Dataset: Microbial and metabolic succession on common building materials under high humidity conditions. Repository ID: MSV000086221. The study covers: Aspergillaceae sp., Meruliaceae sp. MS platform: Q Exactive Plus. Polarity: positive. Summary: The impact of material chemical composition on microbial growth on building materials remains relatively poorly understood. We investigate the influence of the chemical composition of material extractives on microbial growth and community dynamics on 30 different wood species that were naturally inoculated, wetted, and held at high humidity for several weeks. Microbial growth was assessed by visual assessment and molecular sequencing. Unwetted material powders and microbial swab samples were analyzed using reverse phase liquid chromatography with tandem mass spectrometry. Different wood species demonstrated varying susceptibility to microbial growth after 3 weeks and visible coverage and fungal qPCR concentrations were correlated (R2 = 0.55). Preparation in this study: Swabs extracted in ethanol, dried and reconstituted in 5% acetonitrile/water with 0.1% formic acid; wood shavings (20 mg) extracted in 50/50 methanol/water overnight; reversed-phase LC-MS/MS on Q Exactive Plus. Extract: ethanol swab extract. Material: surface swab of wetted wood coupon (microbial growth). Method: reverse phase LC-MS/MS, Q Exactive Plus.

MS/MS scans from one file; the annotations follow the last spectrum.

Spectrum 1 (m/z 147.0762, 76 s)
- top: 84.0443 [C4H6NO+]
- high: 130.0497 [C5H8NO3+]
- mid: 102.0548 [C4H8NO2+]
Spectrum 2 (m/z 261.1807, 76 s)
- top: 144.1017 [C7H14NO2+]
- high: 118.0861 [C5H12NO2+]
- mid: 86.0962 [C5H12N+],172.0488,187.0545,244.1349
- low: 69.0333,85.0282,141.0303,145.1051,156.0360,221.0327,243.1386
Spectrum 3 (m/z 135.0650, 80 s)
- top: 73.0647 [C4H9O+]
- high: 69.0335 [C4H5O+],89.0596 [C4H9O2+]
- mid: 57.0337 [C3H5O+],74.0236,88.0392
- low: 59.0492,73.0283,74.0680,117.0907
Spectrum 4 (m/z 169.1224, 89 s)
- top: 69.0335 [C4H5O+],99.0440 [C5H7O2+],107.0854 [C8H11+],117.0546,135.0650
- high: 57.0338 [C3H5O+],81.0699 [C6H9+],93.0698 [C7H9+],123.1166 [C9H15+],128.9507,131.0011,133.1015 [C10H13+],141.0547
- mid: 71.0490 [C4H7O+],73.0284 [C3H5O2+],95.0854 [C7H11+],96.9610,104.1071,107.9600,109.1013 [C8H13+],113.9637,151.1116 [C10H15O+]
Spectrum 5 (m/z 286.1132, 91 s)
- top: 104.1070,141.0183 [C6H5O4+]
- high: 57.0338 [C3H5O+],75.0441 [C3H7O2+],85.0283 [C4H5O2+],93.0548 [C3H9O3+],184.0639
- mid: 69.0334 [C4H5O+],97.0282 [C5H5O2+],98.9840,125.0001,184.0493,237.0054
- low: 61.0287 [C2H5O2+],69.0698 [C5H9+],96.1258,111.1168 [C8H15+],144.1019,159.0287 [C6H7O5+],221.0333
Spectrum 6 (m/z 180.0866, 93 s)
- top: 69.0335 [C4H5O+],85.0283 [C4H5O2+],127.0386 [C6H7O3+]
- high: 57.0335 [C3H5O+],73.0281 [C3H5O2+],97.0282 [C5H5O2+],104.1066,105.0336,111.9681,113.9634,147.0440
- mid: 55.0180 [C3H3O+],59.0491 [C3H7O+],89.0593 [C4H9O2+],95.9732,99.0437 [C5H7O2+],99.9690,115.0387 [C5H7O3+],119.0855,137.9638,139.9632,161.0956
Spectrum 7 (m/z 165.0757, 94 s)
- top: 69.0335 [C4H5O+]
- high: 59.0494 [C3H7O+],71.0491 [C4H7O+],73.0284 [C3H5O2+],87.0440 [C4H7O2+],97.0283 [C5H5O2+],101.0596 [C5H9O2+]
- mid: 57.0338 [C3H5O+],61.0286 [C2H5O2+],68.0256,72.9371,73.0647 [C4H9O+],74.9526,83.0491 [C5H7O+],85.0283 [C4H5O2+],89.0232 [C3H5O3+],90.9476,103.0389 [C4H7O3+],111.0440 [C6H7O2+],118.9427,129.0545 [C6H9O3+],142.9670
Spectrum 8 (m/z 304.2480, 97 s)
- top: 69.0699 [C5H9+],111.1168 [C8H15+],286.2195
- high: 86.0962,158.0126,208.8826
- mid: 75.0256,78.9267,123.0135,142.1210,143.1176,157.1332,185.9606,190.8725,199.9763
Spectrum 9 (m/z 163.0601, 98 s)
- top: 85.0283 [C4H5O2+],105.0335
- high: 61.0286 [C2H5O2+],69.0336 [C4H5O+],84.9597,97.0283 [C5H5O2+],101.9645,121.0647,145.0643
- mid: 55.9345,57.0703 [C4H9+],73.0282 [C3H5O2+],81.0334 [C5H5O+],89.0597 [C4H9O2+],91.0386 [C3H7O3+],99.0438 [C5H7O2+],100.9566,117.0696,117.9591,127.0387 [C6H7O3+],131.0491,145.9897
Spectrum 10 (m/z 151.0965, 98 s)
- top: 73.0647 [C4H9O+],89.0596 [C4H9O2+]
- high: 107.0853,135.1015
- mid: 59.0494 [C3H7O+],79.0211,81.0697,93.0697,105.0697,109.0647,109.1009,111.0200,117.0910,120.0255,132.0036,133.0645
- low: 123.0437,133.1010
Spectrum 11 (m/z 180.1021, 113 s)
- top: 111.9682,134.0962 [C9H12N+]
- high: 89.0596,99.9691,105.0334 [C7H5O+]
- mid: 55.0543 [C4H7+],59.0491 [C3H7O+],70.9417,84.9595,95.9732,98.9610,117.9794,119.0853 [C9H11+],123.0438 [C7H7O2+],125.9637,137.9640,139.9623,143.9588,147.0440,161.0595,161.0962,180.1015 [precursor]
Spectrum 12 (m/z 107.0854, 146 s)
- top: 79.0542 [C6H7+],91.0541 [C7H7+],107.0855 [precursor]
- high: 105.0695
- mid: 56.9649,64.8922,65.9893,67.0118,71.9290,77.0383 [C6H5+],80.0565,89.0596,89.9399,93.0571
- low: 52.9946
Spectrum 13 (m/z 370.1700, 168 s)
- top: 73.0467,85.0283 [C4H5O2+],103.0388 [C4H7O3+],127.0388 [C6H7O3+]
- high: 99.0440 [C5H7O2+],285.0093
- mid: 52.9972,69.0334 [C4H5O+],81.0330 [C5H5O+],91.0574,97.0281 [C5H5O2+],109.0283 [C6H5O2+],145.0497 [C6H9O4+],149.0441 [C5H9O5+],156.0740,194.0733,254.1465
Spectrum 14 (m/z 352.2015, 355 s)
- top: 352.2008 [precursor]
- high: 324.2059 [C20H26N3O+]
- mid: 307.1793 [C20H23N2O+]
- low: 56.0025,74.9973,107.1244,325.2119
Spectrum 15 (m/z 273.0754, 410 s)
- top: 135.0438 [C8H7O2+],139.0385 [C7H7O3+]
- high: 111.0437 [C6H7O2+],123.0440 [C7H7O2+]
- mid: 93.0334 [C6H5O+],107.0490 [C7H7O+],136.8284,137.0604 [C8H9O2+],159.9121,163.0390 [C9H7O3+],177.8399,194.9416
- low: 72.9230,196.9725
Spectrum 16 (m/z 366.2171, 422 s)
- top: 366.2168 [precursor]
- high: 338.2212 [C21H28N3O+]
- mid: 88.0756 [C4H10NO+],307.1810 [C20H23N2O+]
- low: 74.0366,122.0856,200.8833,310.9071,339.2271
Spectrum 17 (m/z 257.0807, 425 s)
- top: 107.0491 [C7H7O+],119.0491 [C8H7O+],123.0440 [C7H7O2+]
- high: 95.0492 [C6H7O+],135.0440 [C8H7O2+]
- mid: 147.0437 [C9H7O2+],163.0391 [C9H7O3+],211.0762,229.0858 [C14H13O3+],239.0706 [C15H11O3+]
- low: 105.0331,111.0805,163.0755,183.0810,199.0769
Spectrum 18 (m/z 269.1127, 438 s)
- top: 177.0906 [C11H13O2+],195.1011 [C11H15O3+]
- high: 224.0552 [C10H10NO5+]
- mid: 114.8873,161.0956 [C11H13O+],196.1056
Spectrum 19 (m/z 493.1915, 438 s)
- top: 185.0804 [C9H13O4+]
- high: 153.0545 [C8H9O3+]
- mid: 75.0441 [C3H7O2+],169.0496 [C8H9O4+],170.0575 [C8H10O4+•],184.0738 [C9H12O4+•]
- low: 85.0283 [C4H5O2+],251.0908
Spectrum 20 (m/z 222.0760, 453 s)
- top: 149.0232 [C8H5O3+]
- high: 222.0759 [precursor]
- mid: 177.0546 [C10H9O3+]
- low: 88.0757
Spectrum 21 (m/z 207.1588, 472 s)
- top: 73.0647 [C4H9O+],84.9596
- high: 69.0335 [C4H5O+],110.0236
- mid: 59.0493 [C3H7O+],95.0854 [C7H11+],100.0392,125.9862,126.0184,144.0288
- low: 83.0488 [C5H7O+]
Spectrum 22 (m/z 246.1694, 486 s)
- top: 193.1221 [C12H17O2+],211.1323 [C12H19O3+]
- high: 95.0854 [C7H11+],123.0801 [C8H11O+],151.1113 [C10H15O+]
- mid: 81.0697 [C6H9+],89.9395,107.0850 [C8H11+],109.1010 [C8H13+],125.0599 [C7H9O2+],165.1277 [C11H17O+],204.0885
Spectrum 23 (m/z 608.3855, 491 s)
- top: 89.0596 [C4H9O2+ from *CCOCCO],133.0858 [C6H13O3+ from *CCOCCOCCO]
- mid: 87.0439 [C4H7O2+],151.8753,190.0400,224.0743,282.2660,412.2857,479.2735
Spectrum 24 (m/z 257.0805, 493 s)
- top: 119.0491 [C8H7O+],123.0440 [C7H7O2+]
- high: 95.0492 [C6H7O+],107.0492 [C7H7O+],135.0440 [C8H7O2+]
- mid: 89.0596,147.0442 [C9H7O2+],163.0752,211.0754 [C14H11O2+],229.0866 [C14H13O3+],239.0710 [C15H11O3+]
- low: 105.0334 [C7H5O+],118.0716,124.0474,145.8731,165.8008
Spectrum 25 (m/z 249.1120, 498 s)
- top: 161.0959 [C11H13O+]
- high: 118.0776 [C9H10+•],249.1119 [precursor]
- mid: 114.0912,159.0802 [C11H11O+],160.1247,162.0986,176.1195,187.0746 [C12H11O2+]
- low: 133.1011 [C10H13+],189.0918,231.1017

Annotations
1 (147.0762): C5H10N2O3, seen as [M+H]+. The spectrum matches Glutamine, N=C(O)CCC(N)C(=O)O (MSI level 2). (Organic acids and derivatives > Carboxylic acids and derivatives)
2 (261.1807): Ion formula C12H25N2O4+; adduct and structure open.
3 (135.0650): Ion C5H11O4+, likely [M+H]+ of C5H10O4; structure open.
4 (169.1224): Ion C10H17O2+, likely [M+H]+ of C10H16O2; structure open. (p = 0.91)
5 (286.1132): Ion formula C9H20NO9+; adduct and structure open. (p = 1.00)
6 (180.0866): Ion formula C6H14NO5+; adduct and structure open.
7 (165.0757): Ion C6H13O5+, likely [M+H]+ of C6H12O5; structure open. (p = 0.98).
Chance of each structure for C6H12O5 [M+H]+: 2-o-methylxylose, COC(C=O)C(O)C(O)CO, p=0.04; 3,3,4-trihydroxy-2-methoxypentanal, COC(C=O)C(O)(O)C(C)O, p=0.03; 3-O-Methyl-xylose, COC(C(O)C=O)C(O)CO, p=0.03; COC(C(=O)O)C(O)C(C)O (in silico), p=0.03; something else, p=0.87
8 (304.2480): Ion formula C16H34NO4+; adduct and structure open.
9 (163.0601): Ion formula C6H11O5+; adduct and structure open. (p = 1.00)
10 (151.0965): Ion C6H15O4+, likely [M+H]+ of C6H14O4; structure open. (p = 0.95).
Chance of each structure for C6H14O4 [M+H]+: Triethylene glycol, OCCOCCOCCO, p=0.37; 1-ethoxy-2-(2-hydroperoxyethoxy)ethane, CCOCCOCCOO, p=0.13; something else, p=0.50
11 (180.1021): Ion C10H14NO2+, likely [M+H]+ of C10H13NO2; structure open.
Chance of each structure for C10H13NO2 [M+H]+: CC(N)(Cc1ccccc1)C(=O)O, p=0.24; 3-Methyl-phenylalanine, Cc1cccc(CC(N)C(=O)O)c1, p=0.04; 2-(5-ethyl-2-pyridinyl)propanoic acid, CCc1ccc(C(C)C(=O)O)nc1, p=0.03; N-Methylphenylalanine, CNC(Cc1ccccc1)C(=O)O, p=0.03; something else, p=0.66
12 (107.0854): Ion formula C8H11+; adduct and structure open.
Chance of each structure for C8H12O [M+H-H2O]+: 2,5-dimethylcyclohexa-2,4-dien-1-ol, CC1=CC=C(C)C(O)C1, p=0.07; 1,5-dimethylcyclohexa-2,4-dien-1-ol, CC1=CC=CC(C)(O)C1, p=0.06; 1,4-dimethylcyclohexa-2,4-dien-1-ol, CC1=CCC(C)(O)C=C1, p=0.05; something else, p=0.82
13 (370.1700): Ion C14H28NO10+, likely [M+NH4]+ of C14H24O10; structure open.
Chance of each structure for C14H24O10 [M+NH4]+: CCOC1OC(COC(=O)CC(C)(O)CC(=O)O)C(O)C(O)C1O, p=0.22; CCOC1OC(CO)C(OC(=O)CC(C)(O)CC(=O)O)C(O)C1O, p=0.07; something else, p=0.71
14 (352.2015): Ion C21H26N3O2+, likely [M+H]+ of C21H25N3O2; structure open.
Chance of each structure for C21H25N3O2 [M+H]+: CC1(C)C2CC34CCCN3CC2(CC12C(=O)Nc1ccccc12)NC4=O, p=0.36; CC1(C)C2=Nc3ccccc3C2(O)CC23CN4CCCC4(CC21)C(=O)N3, p=0.07; CC1(C)c2[nH]c3ccccc3c2CC23CN4CC(O)CC4(CC21)C(=O)N3 (in silico), p=0.03; something else, p=0.54
15 (273.0754): Ion C15H13O5+, likely [M+H]+ of C15H12O5; structure open. (p = 0.88)
16 (366.2171): Ion C22H28N3O2+, likely [M+H]+ of C22H27N3O2; structure open. (p = 0.91)
17 (257.0807): Ion C15H13O4+, likely [M+H]+ of C15H12O4; structure open.
18 (269.1127): Best ion formula, uncertain: C12H17N2O5+.
19 (493.1915): Ion formula C21H33O13+; adduct and structure open.
20 (222.0760): Ion formula C11H12NO4+; adduct and structure open.
21 (207.1588): Ion C10H23O4+, likely [M+H]+ of C10H22O4; structure open. Class: Organooxygen compounds. (p = 0.92).
Chance of each structure for C10H22O4 [M+H]+: COCC(C)OCC(C)OCC(C)O, p=0.23; 2-[2-(2-methoxypropoxy)propoxy]propan-1-ol, COC(C)COC(C)COC(C)CO, p=0.04; 1-[2-(2-methoxypropoxy)propoxy]propan-2-ol, COC(C)COC(C)COCC(C)O, p=0.03; something else, p=0.70
22 (246.1694): Ion formula C12H24NO4+; adduct and structure open. (p = 1.00)
23 (608.3855): C26H54O14, seen as [M+NH4]+; assigned to HO-PEG13-OH, OCCOCCOCCOCCOCCOCCOCCOCCOCCOCCOCCOCCOCCO. Class: Organooxygen compounds. (p = 0.94).
Chance of each structure for C26H54O14 [M+NH4]+: HO-PEG13-OH, OCCOCCOCCOCCOCCOCCOCCOCCOCCOCCOCCOCCOCCO, p=0.94; something else, p=0.06
24 (257.0805): Ion C15H13O4+, likely [M+H]+ of C15H12O4; structure open.
25 (249.1120): Ion formula C14H17O4+; adduct and structure open. (p = 0.99)
